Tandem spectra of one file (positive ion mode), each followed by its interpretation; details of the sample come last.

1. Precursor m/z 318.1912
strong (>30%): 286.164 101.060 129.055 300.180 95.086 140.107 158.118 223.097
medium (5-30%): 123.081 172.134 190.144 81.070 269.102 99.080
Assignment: Ion formula probably C15H28NO6+. Eluted at 5.9 min.
Peaks: 81.070 C6H9+ | 95.086 C7H11+ | 99.080 C6H11O+ | 101.060 C5H9O2+ | 123.081 C8H11O+ | 129.055 C6H9O3+ | 140.107 C8H14NO+ | 158.118 C8H16NO2+ | 172.134 C9H18NO2+ | 190.144 C9H20NO3+ | 223.097 C12H15O4+ (loss of C3H13NO2) | 286.164 C14H24NO5+ (loss of CH4O) | 300.180 C15H26NO5+ (loss of H2O)

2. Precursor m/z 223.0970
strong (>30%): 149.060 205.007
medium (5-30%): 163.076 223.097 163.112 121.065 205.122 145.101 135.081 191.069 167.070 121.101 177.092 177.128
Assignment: Composition C12H15O4+; not identified further. May be an in-source fragment of scan 1. Eluted at 5.9 min.
Peaks: 121.065 C8H9O+ | 121.101 C9H13+ | 135.081 C9H11O+ (loss of C3H4O3) | 145.101 C11H13+ (loss of CH2O4) | 149.060 C9H9O2+ (loss of C3H6O2) | 163.076 C10H11O2+ (loss of C2H4O2) | 167.070 C9H11O3+ (loss of C3H4O) | 177.092 C11H13O2+ (loss of CH2O2) | 223.097 C12H15O4+ precursor

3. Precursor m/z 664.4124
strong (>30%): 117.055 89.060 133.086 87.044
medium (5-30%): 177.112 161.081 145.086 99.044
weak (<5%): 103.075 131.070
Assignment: Likely formula C29H58O15 ([M+NH4]+, ion C29H62NO15+). Eluted at 6.0 min.
Candidates for C29H58O15 [M+NH4]+, with the chance of each: CCOCCOCCOCCOCCOCCOCCOCCOCCOCCOCCOCCOCCOCC(=O)OC 17% | CCOC(=O)CCOCCOCCOCCOCCOCCOCCOCCOCCOCCOCCOCCOCCO 5% | other 78%
Peaks: 87.044 C4H7O2+ | 89.060 C4H9O2+ | 99.044 C5H7O2+ | 103.075 C5H11O2+ | 117.055 C5H9O3+ | 131.070 C6H11O3+ | 133.086 C6H13O3+ | 145.086 C7H13O3+ | 161.081 C7H13O4+ | 177.112 C8H17O4+

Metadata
Sample origin: Pseudo-nitzschia delicatissima
Instrument: Q-Exactive
Preparation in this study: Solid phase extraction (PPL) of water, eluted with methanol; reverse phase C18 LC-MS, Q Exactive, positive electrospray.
Extract: filtered (DOM)
Material: culture dissolved organic matter
Data set: Pseudonitzschia Metabolomes
Accession: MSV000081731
